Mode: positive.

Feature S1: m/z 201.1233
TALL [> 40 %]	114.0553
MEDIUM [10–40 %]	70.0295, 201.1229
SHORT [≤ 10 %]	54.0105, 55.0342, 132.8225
Likely formula C9H16N2O3 ([M+H]+, ion C9H17N2O3+). Confidence 0.90. Retention time: 3.2 min.
Possible structures for C9H16N2O3 [M+H]+ (probability): dimorpholin-4-ylmethanone, O=C(N1CCOCC1)N1CCOCC1 0.35; something else 0.65
Peak assignments: m/z 70.0295 C3H4NO+; m/z 114.0553 C5H8NO2+; m/z 201.1229 C9H17N2O3+ precursor

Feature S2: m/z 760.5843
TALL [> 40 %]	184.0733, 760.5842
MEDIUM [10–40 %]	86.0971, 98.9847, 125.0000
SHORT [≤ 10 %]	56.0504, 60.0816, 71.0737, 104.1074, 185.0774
PC 34:1, C42H82NO8P, [M+H]+; phosphatidylcholine by its class-specific fragments. Retention time: 3.1 min.
Peak assignments: m/z 60.0816 C3H10N+; m/z 86.0971 C5H12N+; m/z 98.9847 H4O4P+; m/z 125.0000 C2H6O4P+; m/z 184.0733 C5H15NO4P+; m/z 760.5842 C42H83NO8P+ precursor

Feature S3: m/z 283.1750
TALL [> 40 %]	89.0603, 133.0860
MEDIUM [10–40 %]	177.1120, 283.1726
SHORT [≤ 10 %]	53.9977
C12H26O7, seen as [M+H]+; assigned to Hexaethylene glycol, OCCOCCOCCOCCOCCOCCO. Likely class: Organooxygen compounds. Confidence 0.94. Retention time: 3.2 min.
Possible structures for C12H26O7 [M+H]+ (probability): Hexaethylene glycol, OCCOCCOCCOCCOCCOCCO 0.94; something else 0.06
Peak assignments: m/z 89.0603 C4H9O2+; m/z 133.0860 C6H13O3+; m/z 177.1120 C8H17O4+

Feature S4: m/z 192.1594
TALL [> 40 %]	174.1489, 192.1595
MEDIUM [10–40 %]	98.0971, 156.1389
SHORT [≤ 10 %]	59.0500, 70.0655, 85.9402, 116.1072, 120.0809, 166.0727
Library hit: Triisopropanolamine; C9H21NO3; [M+H]+; N(CC(C)O)(CC(C)O)CC(C)O. Retention time: 3.3 min.
Peak assignments: m/z 59.0500 C3H7O+; m/z 98.0971 C6H12N+; m/z 116.1072 C6H14NO+; m/z 156.1389 C9H18NO+; m/z 174.1489 C9H20NO2+; m/z 192.1595 C9H22NO3+ precursor

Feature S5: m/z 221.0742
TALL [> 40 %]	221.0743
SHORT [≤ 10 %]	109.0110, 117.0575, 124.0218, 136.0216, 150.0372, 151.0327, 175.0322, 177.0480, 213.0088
Level 2: 2-(4-Morpholinyl)benzothiazole | C11H12N2OS | [M+H]+ | c1ccc2sc(N3CCOCC3)nc2c1. Retention time: 3.1 min.
Peak assignments: m/z 109.0110 C6H5S+; m/z 117.0575 C8H7N+•; m/z 124.0218 C6H6NS+; m/z 136.0216 C7H6NS+; m/z 150.0372 C8H8NS+; m/z 175.0322 C9H7N2S+; m/z 177.0480 C9H9N2S+; m/z 221.0743 C11H13N2OS+ precursor

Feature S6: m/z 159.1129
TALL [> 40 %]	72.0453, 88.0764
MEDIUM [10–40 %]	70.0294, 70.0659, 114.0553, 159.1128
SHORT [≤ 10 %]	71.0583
Likely formula C7H14N2O2 ([M+H]+, ion C7H15N2O2+). Confidence 0.99. Retention time: 3.2 min.
Possible structures for C7H14N2O2 [M+H]+ (probability): N-ethylmorpholine-4-carboxamide, CCNC(=O)N1CCOCC1 0.35; something else 0.65
Peak assignments: m/z 70.0294 C3H4NO+; m/z 70.0659 C4H8N+; m/z 72.0453 C3H6NO+; m/z 88.0764 C4H10NO+; m/z 114.0553 C5H8NO2+; m/z 159.1128 C7H15N2O2+ precursor

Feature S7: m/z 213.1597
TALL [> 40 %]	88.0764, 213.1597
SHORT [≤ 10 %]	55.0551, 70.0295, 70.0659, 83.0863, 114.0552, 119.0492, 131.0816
Ion formula C11H21N2O2+; adduct and structure open. Confidence 1.00. Retention time: 3.0 min.
Peak assignments: m/z 55.0551 C4H7+; m/z 70.0659 C4H8N+; m/z 83.0863 C6H11+; m/z 88.0764 C4H10NO+; m/z 114.0552 C5H8NO2+; m/z 131.0816 C5H11N2O2+; m/z 213.1597 C11H21N2O2+ precursor

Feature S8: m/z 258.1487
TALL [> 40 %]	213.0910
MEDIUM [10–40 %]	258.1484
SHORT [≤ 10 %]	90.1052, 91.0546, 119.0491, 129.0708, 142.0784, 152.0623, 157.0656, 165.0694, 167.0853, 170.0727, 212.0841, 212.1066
Ion formula probably C16H20NO2+. Likely class: Benzene and substituted derivatives. Confidence 0.79. Retention time: 3.3 min.
Peak assignments: m/z 91.0546 C7H7+; m/z 119.0491 C8H7O+; m/z 157.0656 C11H9O+; m/z 165.0694 C13H9+; m/z 167.0853 C13H11+; m/z 213.0910 C14H13O2+; m/z 258.1484 C16H20NO2+ precursor

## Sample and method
Species: Homo sapiens
Acquired on: Thermo Q Exactive HF hybrid Orbitrap
Treatment: vehicle (PBS)
Material: cultured PDAC cells
Sample: chromatography: HILIC; WatersTM CSH-C18 (2.1 x100 mm, 1.7 μm)
Title: Targeting Pancreatic Cancer Metabolic Dependencies through Glutamine Antagonism (Lipidomics-human)
